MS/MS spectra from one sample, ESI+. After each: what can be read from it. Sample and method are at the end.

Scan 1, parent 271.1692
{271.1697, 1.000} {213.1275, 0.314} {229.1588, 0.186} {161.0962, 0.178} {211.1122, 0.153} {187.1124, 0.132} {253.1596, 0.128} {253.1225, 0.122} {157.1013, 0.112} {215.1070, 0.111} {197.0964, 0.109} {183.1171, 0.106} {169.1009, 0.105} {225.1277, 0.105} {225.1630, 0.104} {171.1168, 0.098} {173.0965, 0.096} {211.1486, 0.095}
Main product ions: 253.1596 C18H21O+, 229.1588 C16H21O+, 213.1275 C15H17O+, 211.1122 C15H15O+, 187.1124 C13H15O+, 161.0962 C11H13O+. Composition C18H23O2+; not identified further. (p = 1.00). It comes off at 9.1 min.

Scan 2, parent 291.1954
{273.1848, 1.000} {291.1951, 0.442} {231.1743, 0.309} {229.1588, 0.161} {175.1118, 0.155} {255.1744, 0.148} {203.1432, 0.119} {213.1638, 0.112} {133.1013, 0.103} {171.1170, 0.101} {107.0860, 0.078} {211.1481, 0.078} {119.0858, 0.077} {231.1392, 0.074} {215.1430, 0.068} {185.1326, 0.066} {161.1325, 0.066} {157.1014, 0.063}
C18H27O3+; most likely C18H26O3 as [M+H]+. No structure assigned. (p = 0.97). It comes off at 9.1 min.

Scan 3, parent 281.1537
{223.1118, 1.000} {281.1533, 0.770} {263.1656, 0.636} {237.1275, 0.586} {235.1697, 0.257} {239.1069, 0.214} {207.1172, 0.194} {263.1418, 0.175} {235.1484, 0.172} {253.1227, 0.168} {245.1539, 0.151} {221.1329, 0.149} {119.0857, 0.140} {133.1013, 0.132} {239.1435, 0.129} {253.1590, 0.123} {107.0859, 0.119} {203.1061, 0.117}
Composition C19H21O2+; not identified further. (p = 0.98). It comes off at 8.7 min.

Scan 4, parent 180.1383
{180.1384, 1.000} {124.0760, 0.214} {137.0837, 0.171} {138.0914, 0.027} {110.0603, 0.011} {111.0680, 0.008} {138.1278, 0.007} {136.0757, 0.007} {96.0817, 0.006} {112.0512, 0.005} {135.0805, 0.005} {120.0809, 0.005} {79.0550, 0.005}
Composition C11H18NO+; not identified further. (p = 1.00). It comes off at 8.7 min.

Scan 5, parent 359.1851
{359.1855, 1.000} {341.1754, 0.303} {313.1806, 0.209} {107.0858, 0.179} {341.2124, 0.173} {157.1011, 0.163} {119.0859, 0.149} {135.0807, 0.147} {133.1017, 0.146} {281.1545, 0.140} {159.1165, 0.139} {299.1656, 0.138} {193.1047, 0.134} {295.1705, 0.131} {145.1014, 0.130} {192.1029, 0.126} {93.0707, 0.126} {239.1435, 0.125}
Composition C21H27O5+; not identified further. (p = 1.00). It comes off at 8.8 min.

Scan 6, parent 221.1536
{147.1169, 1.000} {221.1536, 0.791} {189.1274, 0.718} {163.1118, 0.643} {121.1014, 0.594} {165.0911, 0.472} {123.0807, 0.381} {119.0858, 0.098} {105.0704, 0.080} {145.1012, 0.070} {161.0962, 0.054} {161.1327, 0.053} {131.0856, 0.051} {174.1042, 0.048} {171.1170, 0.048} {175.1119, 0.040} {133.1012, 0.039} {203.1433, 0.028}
Composition C14H21O2+; not identified further. (p = 1.00). It comes off at 8.9 min.

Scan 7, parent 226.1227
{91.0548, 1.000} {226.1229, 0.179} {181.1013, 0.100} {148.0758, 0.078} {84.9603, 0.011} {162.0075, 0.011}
Composition C15H16NO+; not identified further. (p = 1.00). It comes off at 9.0 min.

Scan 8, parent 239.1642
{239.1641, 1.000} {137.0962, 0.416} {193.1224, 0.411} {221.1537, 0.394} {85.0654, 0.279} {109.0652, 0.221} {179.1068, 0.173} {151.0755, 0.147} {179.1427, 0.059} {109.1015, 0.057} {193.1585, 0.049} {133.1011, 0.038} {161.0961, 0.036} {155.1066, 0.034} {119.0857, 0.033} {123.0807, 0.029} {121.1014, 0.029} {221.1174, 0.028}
Fragment formulas: 221.1537 C14H21O2+, 193.1224 C12H17O2+, 137.0962 C9H13O+, 85.0654 C5H9O+. C14H23O3+; most likely C14H22O3 as [M+H]+. No structure assigned. (p = 0.98). It comes off at 9.0 min.

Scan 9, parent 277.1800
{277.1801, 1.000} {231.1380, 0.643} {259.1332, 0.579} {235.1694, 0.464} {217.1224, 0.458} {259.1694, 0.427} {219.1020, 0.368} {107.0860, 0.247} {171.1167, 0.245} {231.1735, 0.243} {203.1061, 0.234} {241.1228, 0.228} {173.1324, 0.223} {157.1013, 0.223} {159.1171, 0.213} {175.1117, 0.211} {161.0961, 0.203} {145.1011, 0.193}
Fragments: 235.1694 C15H23O2+, 231.1380 C15H19O2+, 217.1224 C14H17O2+. Composition C17H25O3+; not identified further. (p = 1.00). It comes off at 9.1 min.

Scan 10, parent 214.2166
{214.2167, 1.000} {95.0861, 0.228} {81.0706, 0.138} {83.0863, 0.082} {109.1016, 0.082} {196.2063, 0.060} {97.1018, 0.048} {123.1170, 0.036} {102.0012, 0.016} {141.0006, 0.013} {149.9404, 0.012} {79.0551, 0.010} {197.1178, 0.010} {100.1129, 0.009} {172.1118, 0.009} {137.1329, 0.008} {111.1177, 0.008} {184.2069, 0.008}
C13H28NO+; most likely C13H27NO as [M+H]+. No structure assigned. (p = 0.98). It comes off at 8.8 min.
Possible structures for C13H27NO [M+H]+ (probability): 0.23 2-aminotridec-4-en-1-ol, CCCCCCCCC=CCC(N)CO; 0.13 13-aminotridecan-2-one, CC(=O)CCCCCCCCCCCN; 0.08 11-(oxiran-2-yl)undecan-1-amine, NCCCCCCCCCCCC1CO1; 0.56 something else

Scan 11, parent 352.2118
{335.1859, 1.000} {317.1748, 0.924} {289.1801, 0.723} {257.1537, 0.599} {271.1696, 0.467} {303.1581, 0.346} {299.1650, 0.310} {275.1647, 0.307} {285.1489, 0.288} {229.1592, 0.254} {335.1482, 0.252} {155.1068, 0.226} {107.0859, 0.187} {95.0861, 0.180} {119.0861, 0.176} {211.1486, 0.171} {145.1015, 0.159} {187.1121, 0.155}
C19H30NO5+; most likely C19H26O5 as [M+NH4]+. No structure assigned. (p = 0.96). It comes off at 8.9 min.

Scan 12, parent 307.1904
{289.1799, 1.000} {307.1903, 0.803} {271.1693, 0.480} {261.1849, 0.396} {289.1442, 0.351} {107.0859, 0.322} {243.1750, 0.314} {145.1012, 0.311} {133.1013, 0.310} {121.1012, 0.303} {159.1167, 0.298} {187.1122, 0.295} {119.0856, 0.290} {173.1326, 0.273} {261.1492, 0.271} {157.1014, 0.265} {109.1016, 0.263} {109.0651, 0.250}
Fragments: 289.1799 C18H25O3+, 271.1693 C18H23O2+, 261.1849 C17H25O2+, 243.1750 C17H23O+, 121.1012 C9H13+, 107.0859 C8H11+. Composition C18H27O4+; not identified further. (p = 1.00). It comes off at 8.7 min.

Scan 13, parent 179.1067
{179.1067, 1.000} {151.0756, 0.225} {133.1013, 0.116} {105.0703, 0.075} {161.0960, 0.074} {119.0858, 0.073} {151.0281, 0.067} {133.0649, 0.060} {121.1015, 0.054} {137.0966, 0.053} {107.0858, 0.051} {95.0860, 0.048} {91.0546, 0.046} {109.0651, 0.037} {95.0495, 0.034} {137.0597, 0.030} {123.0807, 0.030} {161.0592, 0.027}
Composition C11H15O2+; not identified further. (p = 1.00). It comes off at 9.1 min.

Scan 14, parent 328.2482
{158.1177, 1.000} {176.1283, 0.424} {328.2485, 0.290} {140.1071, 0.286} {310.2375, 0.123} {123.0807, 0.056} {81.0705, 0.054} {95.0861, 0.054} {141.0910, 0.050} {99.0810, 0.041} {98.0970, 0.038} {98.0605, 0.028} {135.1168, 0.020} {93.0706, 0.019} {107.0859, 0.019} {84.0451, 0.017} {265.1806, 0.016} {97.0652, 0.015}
Main product ions: 176.1283 C8H18NO3+, 158.1177 C8H16NO2+, 140.1071 C8H14NO+, 123.0807 C8H11O+. Level 3: C18H33NO4 | [M+H]+ | C(C)(C)CC1NC(=O)CCCCCCCC(C)OC(=O)CC1O or isomer. It comes off at 8.9 min.

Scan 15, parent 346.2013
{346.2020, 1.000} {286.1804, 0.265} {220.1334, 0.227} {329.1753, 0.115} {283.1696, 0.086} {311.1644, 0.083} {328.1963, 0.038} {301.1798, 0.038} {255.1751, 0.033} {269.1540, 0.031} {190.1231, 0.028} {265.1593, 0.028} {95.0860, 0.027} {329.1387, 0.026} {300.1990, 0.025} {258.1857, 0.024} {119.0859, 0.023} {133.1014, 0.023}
Main product ions: 286.1804 C18H24NO2+, 220.1334 C13H18NO2+. Composition C20H28NO4+; not identified further. (p = 1.00). It comes off at 9.0 min.

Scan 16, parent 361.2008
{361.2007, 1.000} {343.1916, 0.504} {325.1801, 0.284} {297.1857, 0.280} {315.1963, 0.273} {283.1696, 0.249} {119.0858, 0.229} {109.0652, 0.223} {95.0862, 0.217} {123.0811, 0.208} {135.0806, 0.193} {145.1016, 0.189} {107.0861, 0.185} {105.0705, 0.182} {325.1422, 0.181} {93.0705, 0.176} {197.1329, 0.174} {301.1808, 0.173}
Composition C21H29O5+; not identified further. (p = 1.00). It comes off at 9.0 min.

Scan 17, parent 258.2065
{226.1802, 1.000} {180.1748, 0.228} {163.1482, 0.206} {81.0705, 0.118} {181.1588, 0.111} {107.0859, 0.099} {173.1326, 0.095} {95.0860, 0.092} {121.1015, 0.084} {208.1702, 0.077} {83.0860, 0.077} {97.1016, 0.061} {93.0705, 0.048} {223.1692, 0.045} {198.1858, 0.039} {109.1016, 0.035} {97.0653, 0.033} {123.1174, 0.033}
Composition C14H28NO3+; not identified further. (p = 1.00). It comes off at 9.1 min.

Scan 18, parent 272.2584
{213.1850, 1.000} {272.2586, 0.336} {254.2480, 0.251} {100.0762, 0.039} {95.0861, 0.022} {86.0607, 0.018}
Composition C16H34NO2+; not identified further. (p = 1.00). It comes off at 9.0 min.

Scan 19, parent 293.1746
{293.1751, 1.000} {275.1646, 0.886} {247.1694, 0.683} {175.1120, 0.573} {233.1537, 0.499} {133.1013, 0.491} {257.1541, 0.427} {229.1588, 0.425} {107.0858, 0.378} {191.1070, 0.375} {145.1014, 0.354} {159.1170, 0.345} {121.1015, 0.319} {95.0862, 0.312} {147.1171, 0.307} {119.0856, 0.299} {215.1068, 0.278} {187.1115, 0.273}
Fragment formulas: 275.1646 C17H23O3+, 247.1694 C16H23O2+, 175.1120 C12H15O+. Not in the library, but it fragments like parthenolide (C=C1C(=O)OC2C1CCC(C)=CCCC1(C)OC21) offset by +44.0262 = +C2H4O. 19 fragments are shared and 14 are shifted. So [M+H]+ of C17H24O4. The link is tentative. It comes off at 8.8 min.

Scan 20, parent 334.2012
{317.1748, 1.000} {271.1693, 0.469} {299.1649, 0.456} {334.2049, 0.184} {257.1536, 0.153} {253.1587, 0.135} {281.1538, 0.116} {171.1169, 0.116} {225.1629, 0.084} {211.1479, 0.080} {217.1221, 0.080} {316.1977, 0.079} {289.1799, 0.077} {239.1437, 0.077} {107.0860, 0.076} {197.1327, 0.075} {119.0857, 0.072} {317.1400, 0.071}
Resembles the [M+NH4]+ spectrum of Psilostachyin B (C=C1C(=O)OC2C1CCC(C)=C1CCC(=O)OC12C, m/z 280.1543); the precursor differs by +C4H6. 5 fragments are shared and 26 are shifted. Likely C19H24O4, observed as [M+NH4]+. The formula is firmer than the structure. It comes off at 9.2 min.

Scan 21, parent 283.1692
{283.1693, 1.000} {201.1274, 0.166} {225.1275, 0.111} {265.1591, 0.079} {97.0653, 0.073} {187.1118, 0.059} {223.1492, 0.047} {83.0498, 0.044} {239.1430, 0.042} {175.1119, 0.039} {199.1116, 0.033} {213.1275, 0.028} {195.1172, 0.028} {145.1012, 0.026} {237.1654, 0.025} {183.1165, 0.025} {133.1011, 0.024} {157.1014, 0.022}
Fragment formulas: 265.1591 C19H21O+, 225.1275 C16H17O+, 201.1274 C14H17O+, 97.0653 C6H9O+. Composition C19H23O2+; not identified further. (p = 1.00) Possibly an in-source product of scan 16. It comes off at 8.9 min.

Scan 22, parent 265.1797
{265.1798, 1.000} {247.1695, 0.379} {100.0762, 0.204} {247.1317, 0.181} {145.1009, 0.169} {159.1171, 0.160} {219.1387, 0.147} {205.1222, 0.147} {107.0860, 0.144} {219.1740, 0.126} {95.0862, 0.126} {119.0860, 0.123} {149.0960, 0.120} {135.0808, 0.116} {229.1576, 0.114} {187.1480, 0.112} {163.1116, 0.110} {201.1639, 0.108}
Fragments: 247.1695 C16H23O2+, 219.1387 C14H19O2+, 159.1171 C12H15+. Composition C16H25O3+; not identified further. (p = 1.00). It comes off at 8.9 min.

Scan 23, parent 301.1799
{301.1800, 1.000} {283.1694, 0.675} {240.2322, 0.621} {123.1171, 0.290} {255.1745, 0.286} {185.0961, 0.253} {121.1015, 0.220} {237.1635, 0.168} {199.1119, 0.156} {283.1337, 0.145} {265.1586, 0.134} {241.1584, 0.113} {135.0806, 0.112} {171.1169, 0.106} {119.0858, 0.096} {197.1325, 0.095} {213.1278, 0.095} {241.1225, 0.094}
Composition C19H25O3+; not identified further. (p = 1.00). It comes off at 9.1 min.

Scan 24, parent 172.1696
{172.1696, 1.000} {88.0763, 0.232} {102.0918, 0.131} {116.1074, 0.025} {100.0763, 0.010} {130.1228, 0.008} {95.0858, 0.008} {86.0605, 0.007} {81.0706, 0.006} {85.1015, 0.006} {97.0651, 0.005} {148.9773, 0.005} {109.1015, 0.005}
Fragments: 102.0918 C5H12NO+, 88.0763 C4H10NO+. C10H22NO+; most likely C10H21NO as [M+H]+. No structure assigned. (p = 1.00). It comes off at 9.1 min.
Possible structures for C10H21NO [M+H]+ (probability): 0.20 Decanamide, CCCCCCCCCC(N)=O; 0.80 something else

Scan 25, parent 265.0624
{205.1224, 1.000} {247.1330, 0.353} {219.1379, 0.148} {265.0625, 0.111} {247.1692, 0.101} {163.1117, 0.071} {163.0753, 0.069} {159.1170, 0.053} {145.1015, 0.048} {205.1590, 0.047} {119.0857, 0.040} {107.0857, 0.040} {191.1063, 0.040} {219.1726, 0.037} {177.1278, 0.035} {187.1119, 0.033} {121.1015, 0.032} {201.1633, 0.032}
No annotation. It comes off at 9.1 min.

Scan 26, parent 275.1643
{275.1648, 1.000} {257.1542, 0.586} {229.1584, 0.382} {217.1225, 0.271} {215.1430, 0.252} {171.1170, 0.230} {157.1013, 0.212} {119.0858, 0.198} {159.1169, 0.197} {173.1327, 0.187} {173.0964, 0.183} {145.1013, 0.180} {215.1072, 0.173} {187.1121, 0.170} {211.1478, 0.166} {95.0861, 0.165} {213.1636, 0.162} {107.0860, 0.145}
Composition C17H23O3+; not identified further. (p = 1.00). It comes off at 9.2 min.

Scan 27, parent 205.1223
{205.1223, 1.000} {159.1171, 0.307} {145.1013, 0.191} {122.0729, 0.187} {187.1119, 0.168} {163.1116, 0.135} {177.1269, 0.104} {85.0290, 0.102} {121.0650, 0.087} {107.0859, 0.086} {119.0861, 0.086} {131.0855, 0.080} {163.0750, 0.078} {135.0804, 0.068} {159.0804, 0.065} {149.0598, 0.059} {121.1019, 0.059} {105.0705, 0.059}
Peaks explained: 187.1119 C13H15O+, 163.1116 C11H15O+, 159.1171 C12H15+, 85.0290 C4H5O2+. Composition C13H17O2+; not identified further. (p = 1.00). It comes off at 8.9 min.

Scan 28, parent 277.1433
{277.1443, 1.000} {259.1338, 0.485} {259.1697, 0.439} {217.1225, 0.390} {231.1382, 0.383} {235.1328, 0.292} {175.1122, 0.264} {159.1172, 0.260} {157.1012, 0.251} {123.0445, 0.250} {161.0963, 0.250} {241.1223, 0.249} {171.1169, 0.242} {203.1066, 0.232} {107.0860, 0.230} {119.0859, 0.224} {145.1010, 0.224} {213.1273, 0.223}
Fragment formulas: 259.1338 C16H19O3+, 235.1328 C14H19O3+, 231.1382 C15H19O2+, 217.1225 C14H17O2+. Composition C16H21O4+; not identified further. (p = 1.00). It comes off at 8.7 min.

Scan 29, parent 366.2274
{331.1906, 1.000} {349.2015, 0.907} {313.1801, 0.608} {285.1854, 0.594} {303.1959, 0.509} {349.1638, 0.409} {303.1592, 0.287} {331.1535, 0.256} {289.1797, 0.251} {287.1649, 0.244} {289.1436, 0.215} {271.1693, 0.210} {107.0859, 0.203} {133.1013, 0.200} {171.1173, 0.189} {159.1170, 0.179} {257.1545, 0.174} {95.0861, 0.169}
C20H32NO5+; most likely C20H28O5 as [M+NH4]+. No structure assigned. (p = 0.96). It comes off at 8.8 min.

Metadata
Source given for the study: environmental samples
Instrument: Q Exactive
Preparation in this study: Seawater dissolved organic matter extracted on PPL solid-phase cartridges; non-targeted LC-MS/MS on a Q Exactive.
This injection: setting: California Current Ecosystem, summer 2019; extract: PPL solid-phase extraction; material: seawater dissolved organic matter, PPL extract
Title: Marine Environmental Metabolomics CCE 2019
